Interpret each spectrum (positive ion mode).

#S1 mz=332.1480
above 70% of base peak: 149.0611 [C9H9O2+] | 10-30%: 105.0325 [C7H5O+ benzoyl] | below 10%: 150.0643, 151.0508, 163.0838, 172.1351, 207.1008 [C12H15O3+], 211.0622, 217.1250, 244.1200 [C11H18NO5+ (loss of C7H4)], 267.1031 [C17H15O3+ (loss of CH7NO2)], 273.1230
Interpretation: Diethylene glycol dibenzoate, O=C(OCCOCCOC(=O)c1ccccc1)c1ccccc1; C18H18O5, [M+NH4]+. No standard was run. Likely class: Benzene and substituted derivatives. Confidence 0.94. Eluted at 2.6 min.
Candidates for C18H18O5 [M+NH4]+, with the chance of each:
  Diethylene glycol dibenzoate, O=C(OCCOCCOC(=O)c1ccccc1)c1ccccc1 (94%)
  not listed (6%)

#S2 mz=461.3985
above 70% of base peak: 443.3899 [C30H51O2+ (loss of H2O)] | 10-30%: 137.1279, 155.1066 [C9H15O2+], 183.1377 [C11H19O2+], 211.1781, 275.2331, 444.3983 | below 10%: 95.0883, 125.0880, 135.1152 [C10H15+], 193.1549, 201.1648 [C15H21+], 203.1496, 219.2100 [C16H27+], 274.2680, 376.3302, 445.4174, 458.4199
Interpretation: The ion is C30H53O3+. Confidence 0.96. Eluted at 8.5 min.

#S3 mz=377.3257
above 70% of base peak: 377.3244 [precursor] | 30-70%: 195.1224 [C8H19O5+] | 10-30%: 89.0612, 133.0857 | below 10%: 85.1005, 111.1172 [C8H15+], 113.1329 [C8H17+], 117.0884, 127.1457, 134.0846, 151.0961 [C6H15O4+], 163.1482, 177.1098, 178.1079, 196.1289, 271.2444, 271.2766, 375.1809
Interpretation: Ion C21H45O5+, likely [M+H]+ of C21H44O5; structure open. Confidence 0.94. Eluted at 6.7 min.
Candidates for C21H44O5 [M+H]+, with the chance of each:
  2-[2-[2-(2-tridecoxyethoxy)ethoxy]ethoxy]ethanol, CCCCCCCCCCCCCOCCOCCOCCOCCO (43%)
  2-[2-[2-[2-(11-methyldodecoxy)ethoxy]ethoxy]ethoxy]ethanol, CC(C)CCCCCCCCCCOCCOCCOCCOCCO (5%)
  not listed (52%)

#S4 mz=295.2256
above 70% of base peak: 277.2151 [C18H29O2+ (loss of H2O)] | 30-70%: 295.2227 | 10-30%: 99.0804 [C6H11O+], 179.1470, 241.1974 [C18H25+ (loss of 3 H2O)], 259.2075 [C18H27O+ (loss of 2 H2O)], 278.2180 | below 10%: 95.0837, 107.0874 [C8H11+], 119.0856 [C9H11+], 135.1143, 147.1083, 151.1156, 167.1022, 173.1370, 195.1369 [C12H19O2+], 207.1365 [C13H19O2+ (loss of C5H12O)], 279.2285
Interpretation: The ion is C18H31O3+. Confidence 1.00. Eluted at 6.1 min.

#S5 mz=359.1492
above 70% of base peak: 163.0756 [C10H11O2+], 179.0706 [C10H11O3+] | 10-30%: 105.0346 [C7H5O+], 121.0275 [C7H5O2+], 180.0661 | below 10%: 106.0336, 113.9695, 133.0839, 163.0237, 164.0721, 178.9971, 183.1174
Interpretation: Ion C20H23O6+, likely [M+H]+ of C20H22O6; structure open. Confidence 0.90. Eluted at 5.2 min.

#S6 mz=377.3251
above 70% of base peak: 195.1229 [C8H19O5+], 377.3269 [precursor] | 10-30%: 89.0608, 133.0868, 177.1119 | below 10%: 85.1040, 99.1192, 107.0722, 113.1276, 127.1487 [C9H19+], 134.0869, 177.0640, 195.0457, 196.1237, 315.2840
Interpretation: Ion C21H45O5+, likely [M+H]+ of C21H44O5; structure open. Confidence 0.95. Eluted at 6.7 min.
Candidates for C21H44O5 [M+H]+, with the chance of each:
  2-[2-[2-(2-tridecoxyethoxy)ethoxy]ethoxy]ethanol, CCCCCCCCCCCCCOCCOCCOCCOCCO (43%)
  2-[2-[2-[2-(11-methyldodecoxy)ethoxy]ethoxy]ethoxy]ethanol, CC(C)CCCCCCCCCCOCCOCCOCCOCCO (5%)
  not listed (52%)

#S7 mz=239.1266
above 70% of base peak: 163.0753 [C10H11O2+ (loss of C3H8O2)] | 10-30%: 105.0324 [C7H5O+], 164.0770 | below 10%: 106.0381
Interpretation: Ion C13H19O4+, likely [M+H]+ of C13H18O4; structure open. Confidence 1.00. Eluted at 4.0 min.
Candidates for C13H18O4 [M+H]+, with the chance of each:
  1-(2-hydroxypropoxy)propan-2-yl benzoate, CC(O)COCC(C)OC(=O)c1ccccc1 (30%)
  3-(3-hydroxypropoxy)propyl benzoate, O=C(OCCCOCCCO)c1ccccc1 (12%)
  2-(2-hydroxypropoxy)propyl benzoate, CC(O)COC(C)COC(=O)c1ccccc1 (6%)
  1-(1-hydroxypropan-2-yloxy)propan-2-yl benzoate, CC(CO)OCC(C)OC(=O)c1ccccc1 (6%)
  2-(1-hydroxypropan-2-yloxy)propyl benzoate, CC(CO)OC(C)COC(=O)c1ccccc1 (3%)
  not listed (43%)

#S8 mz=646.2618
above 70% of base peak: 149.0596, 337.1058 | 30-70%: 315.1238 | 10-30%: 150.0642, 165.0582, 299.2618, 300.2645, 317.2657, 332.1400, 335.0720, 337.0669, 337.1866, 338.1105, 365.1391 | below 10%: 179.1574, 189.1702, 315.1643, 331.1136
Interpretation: No annotation. Eluted at 5.6 min.

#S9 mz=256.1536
above 70% of base peak: 163.0742 [C10H11O2+ (loss of C3H11NO2)] | 30-70%: 239.1273 [C13H19O4+ (loss of NH3)] | 10-30%: 117.0910 [C6H13O2+], 164.0805 | below 10%: 101.0503, 105.0331 [C7H5O+], 106.0368, 129.0079, 137.0910, 155.1056 [C9H15O2+], 164.0296, 179.0692 [C10H11O3+ (loss of C3H11NO)], 202.1563, 207.0584, 219.0526, 229.0490, 238.2313, 240.1210 [C12H18NO4+ (loss of CH4)]
Interpretation: Ion C13H22NO4+, likely [M+NH4]+ of C13H18O4; structure open. Confidence 0.96. Eluted at 4.2 min.

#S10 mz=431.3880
above 70% of base peak: 413.3782 [C29H49O+ (loss of H2O)] | 30-70%: 414.3814 | 10-30%: 395.3607, 431.3887 [precursor] | below 10%: 145.1046, 147.1144, 160.1004, 163.1249, 165.1589, 171.1165 [C13H15+], 185.1286, 187.1445, 199.1422, 200.1518, 213.1636 [C16H21+], 255.2178, 396.3739, 415.3856
Interpretation: The ion is C29H51O2+. Confidence 0.92. Eluted at 7.9 min.

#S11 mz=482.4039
above 70% of base peak: 465.3757 [C25H53O7+ (loss of NH3)], 482.3999 [precursor] | 30-70%: 466.3779 | 10-30%: 133.0872, 177.1119, 283.1734 [C12H27O7+], 284.1835, 421.3457 | below 10%: 221.1430, 233.0532, 271.2568, 272.2630, 281.2424, 315.2275, 315.2903, 377.3255 [C21H45O5+], 465.2117, 467.3745
Interpretation: The ion is C25H56NO7+. Confidence 0.94. Eluted at 6.8 min.

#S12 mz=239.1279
above 70% of base peak: 163.0755 [C10H11O2+ (loss of C3H8O2)] | 10-30%: 105.0335 [C7H5O+], 117.0901 [C6H13O2+], 164.0796 | below 10%: 123.0442, 151.1124, 223.1329, 239.1244
Interpretation: Ion C13H19O4+, likely [M+H]+ of C13H18O4; structure open. Confidence 0.98. Eluted at 4.6 min.
Candidates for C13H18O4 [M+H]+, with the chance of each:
  1-(2-hydroxypropoxy)propan-2-yl benzoate, CC(O)COCC(C)OC(=O)c1ccccc1 (30%)
  3-(3-hydroxypropoxy)propyl benzoate, O=C(OCCCOCCCO)c1ccccc1 (12%)
  2-(2-hydroxypropoxy)propyl benzoate, CC(O)COC(C)COC(=O)c1ccccc1 (6%)
  1-(1-hydroxypropan-2-yloxy)propan-2-yl benzoate, CC(CO)OCC(C)OC(=O)c1ccccc1 (6%)
  2-(1-hydroxypropan-2-yloxy)propyl benzoate, CC(CO)OC(C)COC(=O)c1ccccc1 (3%)
  not listed (43%)

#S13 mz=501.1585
above 70% of base peak: 501.1563 [precursor] | 10-30%: 123.0281 [C3H7O5+], 261.1053, 262.1241, 264.0634, 275.0618 [C7H15O11+], 356.2285, 371.0433
Interpretation: The ion is C20H30NaO13+. This ion alone may not settle the call. Confidence 0.92. Eluted at 2.2 min.

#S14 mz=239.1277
above 70% of base peak: 163.0759 [C10H11O2+ (loss of C3H8O2)] | 10-30%: 105.0334 [C7H5O+], 117.0769, 164.0833 | below 10%: 85.1070, 85.8639, 133.1000 [C10H13+], 196.1761, 220.1699
Interpretation: Ion C13H19O4+, likely [M+H]+ of C13H18O4; structure open. Confidence 0.96. Eluted at 7.3 min.
Candidates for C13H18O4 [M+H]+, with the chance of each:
  1-(2-hydroxypropoxy)propan-2-yl benzoate, CC(O)COCC(C)OC(=O)c1ccccc1 (30%)
  3-(3-hydroxypropoxy)propyl benzoate, O=C(OCCCOCCCO)c1ccccc1 (12%)
  2-(2-hydroxypropoxy)propyl benzoate, CC(O)COC(C)COC(=O)c1ccccc1 (6%)
  1-(1-hydroxypropan-2-yloxy)propan-2-yl benzoate, CC(CO)OCC(C)OC(=O)c1ccccc1 (6%)
  2-(1-hydroxypropan-2-yloxy)propyl benzoate, CC(CO)OC(C)COC(=O)c1ccccc1 (3%)
  not listed (43%)

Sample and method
Sample origin: Homo sapiens
Acquired on: maXis
Extract: 80% methanol
Clinical group: deceased
Material: skin swab
Method: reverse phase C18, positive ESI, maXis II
Treatment: decomposition of donor body outdoors
Data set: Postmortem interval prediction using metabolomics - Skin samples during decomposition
